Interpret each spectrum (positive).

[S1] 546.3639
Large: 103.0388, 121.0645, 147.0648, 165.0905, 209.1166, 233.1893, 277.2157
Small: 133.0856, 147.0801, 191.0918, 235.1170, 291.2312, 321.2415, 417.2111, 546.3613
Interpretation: Likely formula C28H48O9 ([M+NH4]+, ion C28H52NO9+). Class: Benzene and substituted derivatives. Estimated probability 0.99. Eluted at 16.0 min.
Structure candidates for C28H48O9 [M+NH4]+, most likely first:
CC(C)(C)CC(C)(C)c1ccc(OCCOCCOCCOCCOCCOCCOCC(=O)O)cc1 (in silico) 0.21
other 0.79
Peaks:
103.0388 C4H7O3+
121.0645 C8H9O+
133.0856 C6H13O3+
147.0648 C6H11O4+
147.0801 C10H11O+
165.0905 C10H13O2+
209.1166 C12H17O3+
233.1893 C16H25O+
235.1170 C10H19O6+
277.2157 C18H29O2+
417.2111 C20H33O9+
546.3613 C28H52NO9+ (precursor)

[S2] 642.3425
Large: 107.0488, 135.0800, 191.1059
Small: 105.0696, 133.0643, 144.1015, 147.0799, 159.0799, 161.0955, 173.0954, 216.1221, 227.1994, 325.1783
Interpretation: Likely formula C39H44O7 ([M+NH4]+, ion C39H48NO7+). Estimated probability 0.97. Eluted at 16.2 min.
Structure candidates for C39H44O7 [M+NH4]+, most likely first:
CC(C)(c1ccc(OCC(O)COc2ccc(C(C)(C)c3ccc(OCC4CO4)cc3)cc2)cc1)c1ccc(OCC2CO2)cc1 0.58
other 0.42
Peaks:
107.0488 C7H7O+
133.0643 C9H9O+
135.0800 C9H11O+
147.0799 C10H11O+
161.0955 C11H13O+
173.0954 C12H13O+
191.1059 C12H15O2+
227.1994 C14H27O2+
325.1783 C21H25O3+

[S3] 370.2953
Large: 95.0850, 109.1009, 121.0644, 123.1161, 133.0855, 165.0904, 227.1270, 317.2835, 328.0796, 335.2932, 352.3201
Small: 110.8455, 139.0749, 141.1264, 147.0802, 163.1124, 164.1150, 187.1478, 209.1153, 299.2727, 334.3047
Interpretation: The ion is C21H40NO4+. Estimated probability 0.96. Eluted at 17.8 min.
Peaks:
95.0850 C7H11+
109.1009 C8H13+
121.0644 C8H9O+
123.1161 C9H15+
139.0749 C8H11O2+
141.1264 C9H17O+
147.0802 C10H11O+
163.1124 C11H15O+
165.0904 C10H13O2+
187.1478 C14H19+
227.1270 C12H19O4+

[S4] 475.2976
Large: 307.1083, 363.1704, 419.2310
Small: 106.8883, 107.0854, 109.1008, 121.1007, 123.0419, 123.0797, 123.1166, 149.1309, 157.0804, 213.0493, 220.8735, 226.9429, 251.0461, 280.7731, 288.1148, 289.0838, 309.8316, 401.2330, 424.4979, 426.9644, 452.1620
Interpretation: Likely formula C28H43O4P ([M+H]+, ion C28H44O4P+). Estimated probability 0.96. Eluted at 20.1 min.
Structure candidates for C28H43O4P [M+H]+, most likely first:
bis(2,4-ditert-butylphenyl) hydrogen phosphate, CC(C)(C)c1ccc(OP(=O)(O)Oc2ccc(C(C)(C)C)cc2C(C)(C)C)c(C(C)(C)C)c1 0.54
other 0.46
Peaks:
109.1008 C8H13+
121.1007 C9H13+
123.0797 C8H11O+
123.1166 C9H15+
251.0461 C12H12O4P+
307.1083 C16H20O4P+
363.1704 C20H28O4P+
419.2310 C24H36O4P+

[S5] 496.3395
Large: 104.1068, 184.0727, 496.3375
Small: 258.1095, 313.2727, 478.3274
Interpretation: [M+H]+ of LPC 16:0, C24H50NO7P (rule-based lipid annotation). Eluted at 20.2 min.
Peaks:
104.1068 C5H14NO+
184.0727 C5H15NO4P+
478.3274 C24H49NO6P+
496.3375 C24H51NO7P+ (precursor)

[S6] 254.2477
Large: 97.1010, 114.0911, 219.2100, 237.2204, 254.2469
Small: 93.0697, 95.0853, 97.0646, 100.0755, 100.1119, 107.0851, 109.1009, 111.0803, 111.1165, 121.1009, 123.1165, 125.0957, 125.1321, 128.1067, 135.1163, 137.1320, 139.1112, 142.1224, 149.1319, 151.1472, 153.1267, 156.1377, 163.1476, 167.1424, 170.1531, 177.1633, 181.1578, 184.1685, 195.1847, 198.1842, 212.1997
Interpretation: Likely formula C16H31NO ([M+H]+, ion C16H32NO+). Class: Fatty Acyls. Estimated probability 0.90. Eluted at 20.3 min.
Peaks:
93.0697 C7H9+
95.0853 C7H11+
97.0646 C6H9O+
97.1010 C7H13+
100.0755 C5H10NO+
100.1119 C6H14N+
107.0851 C8H11+
109.1009 C8H13+
111.0803 C7H11O+
111.1165 C8H15+
114.0911 C6H12NO+
121.1009 C9H13+
123.1165 C9H15+
125.0957 C8H13O+
125.1321 C9H17+
128.1067 C7H14NO+
135.1163 C10H15+
137.1320 C10H17+
139.1112 C9H15O+
142.1224 C8H16NO+
151.1472 C11H19+
153.1267 C10H17O+
156.1377 C9H18NO+
167.1424 C11H19O+
170.1531 C10H20NO+
177.1633 C13H21+
181.1578 C12H21O+
184.1685 C11H22NO+
198.1842 C12H24NO+
212.1997 C13H26NO+
219.2100 C16H27+
237.2204 C16H29O+
254.2469 C16H32NO+ (precursor)

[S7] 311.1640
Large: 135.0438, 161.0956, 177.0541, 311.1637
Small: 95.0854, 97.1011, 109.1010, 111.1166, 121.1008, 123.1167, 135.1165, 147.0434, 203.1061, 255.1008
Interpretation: Neutral formula C20H22O3 ([M+H]+); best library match Avobenzone, SMILES O(C)c1ccc(C(=O)CC(=O)c2ccc(C(C)(C)C)cc2)cc1. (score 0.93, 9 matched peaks). Eluted at 21.3 min.
Peaks:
95.0854 C7H11+
97.1011 C7H13+
109.1010 C8H13+
111.1166 C8H15+
121.1008 C9H13+
123.1167 C9H15+
135.0438 C8H7O2+ methylenedioxybenzyl or methoxybenzoyl
135.1165 C10H15+
147.0434 C9H7O2+
161.0956 C11H13O+
177.0541 C10H9O3+
203.1061 C13H15O2+
255.1008 C16H15O3+
311.1637 C20H23O3+ (precursor)

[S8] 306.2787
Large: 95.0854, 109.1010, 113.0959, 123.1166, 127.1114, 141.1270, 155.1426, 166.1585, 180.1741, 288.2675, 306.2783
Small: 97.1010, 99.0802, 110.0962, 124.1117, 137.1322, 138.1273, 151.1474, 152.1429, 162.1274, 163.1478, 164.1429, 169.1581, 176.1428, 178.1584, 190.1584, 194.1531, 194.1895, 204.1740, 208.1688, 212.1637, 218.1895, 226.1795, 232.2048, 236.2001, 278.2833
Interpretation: The ion is C20H36NO+. Estimated probability 0.98. Eluted at 21.4 min.
Peaks:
95.0854 C7H11+
97.1010 C7H13+
99.0802 C6H11O+
109.1010 C8H13+
110.0962 C7H12N+
113.0959 C7H13O+
123.1166 C9H15+
124.1117 C8H14N+
127.1114 C8H15O+
137.1322 C10H17+
138.1273 C9H16N+
141.1270 C9H17O+
151.1474 C11H19+
152.1429 C10H18N+
155.1426 C10H19O+
162.1274 C11H16N+
163.1478 C12H19+
164.1429 C11H18N+
166.1585 C11H20N+
169.1581 C11H21O+
176.1428 C12H18N+
178.1584 C12H20N+
180.1741 C12H22N+
190.1584 C13H20N+
194.1531 C12H20NO+
194.1895 C13H24N+
204.1740 C14H22N+
208.1688 C13H22NO+
218.1895 C15H24N+
232.2048 C16H26N+
236.2001 C15H26NO+
278.2833 C19H36N+
288.2675 C20H34N+
306.2783 C20H36NO+ (precursor)

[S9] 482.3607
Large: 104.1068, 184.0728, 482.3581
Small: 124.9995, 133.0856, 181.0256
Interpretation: C24H52NO6P, seen as [M+H]+: LPC O-16:0. The spectrum does not separate it from PC O-16:0. Eluted at 21.6 min.
Peaks:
104.1068 C5H14NO+
124.9995 C2H6O4P+
181.0256 C5H10O5P+
184.0728 C5H15NO4P+
482.3581 C24H53NO6P+ (precursor)

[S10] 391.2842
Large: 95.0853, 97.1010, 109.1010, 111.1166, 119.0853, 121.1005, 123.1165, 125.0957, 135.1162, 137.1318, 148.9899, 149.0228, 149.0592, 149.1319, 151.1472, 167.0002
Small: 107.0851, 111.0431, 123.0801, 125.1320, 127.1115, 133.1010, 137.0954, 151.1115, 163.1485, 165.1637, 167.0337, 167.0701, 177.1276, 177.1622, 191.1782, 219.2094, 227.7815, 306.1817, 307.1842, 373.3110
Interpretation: Likely formula C24H38O4 ([M+H]+, ion C24H39O4+). Estimated probability 1.00. Eluted at 21.8 min.
Peaks:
95.0853 C7H11+
97.1010 C7H13+
107.0851 C8H11+
109.1010 C8H13+
111.1166 C8H15+
119.0853 C9H11+
121.1005 C9H13+
123.0801 C8H11O+
123.1165 C9H15+
125.0957 C8H13O+
127.1115 C8H15O+
135.1162 C10H15+
137.0954 C9H13O+
137.1318 C10H17+
149.0228 C8H5O3+
149.0592 C9H9O2+
149.1319 C11H17+
151.1472 C11H19+
163.1485 C12H19+
165.1637 C12H21+
167.0337 C8H7O4+
191.1782 C14H23+

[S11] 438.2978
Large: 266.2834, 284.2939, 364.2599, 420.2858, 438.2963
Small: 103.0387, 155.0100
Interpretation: Lipid LPE O-16:1 (C21H44NO6P, [M+H]+), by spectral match. Double-bond position and branching are not determined. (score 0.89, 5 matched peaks). Eluted at 21.9 min.
Peaks:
155.0100 C3H8O5P+
266.2834 C18H36N+
284.2939 C18H38NO+
364.2599 C18H39NO4P+
420.2858 C21H43NO5P+
438.2963 C21H45NO6P+ (precursor)

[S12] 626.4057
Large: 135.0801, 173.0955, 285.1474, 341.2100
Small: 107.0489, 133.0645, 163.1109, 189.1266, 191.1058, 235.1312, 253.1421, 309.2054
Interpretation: Likely formula C37H52O7 ([M+NH4]+, ion C37H56NO7+). Estimated probability 0.94. Eluted at 22.0 min.
Peaks:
133.0645 C9H9O+
135.0801 C9H11O+
173.0955 C12H13O+
253.1421 C14H21O4+
285.1474 C18H21O3+
309.2054 C18H29O4+
341.2100 C22H29O3+

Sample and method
Species: Homo sapiens
Instrument: LTQ Orbitrap Velos
Study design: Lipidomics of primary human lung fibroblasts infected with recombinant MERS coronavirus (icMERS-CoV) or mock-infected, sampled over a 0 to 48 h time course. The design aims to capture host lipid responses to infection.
Run details: time: 0 h; method: lipidomics LC-MS/MS, HSST3 column, positive mode; treatment: icMERS-CoV infection; material: primary lung fibroblasts
Data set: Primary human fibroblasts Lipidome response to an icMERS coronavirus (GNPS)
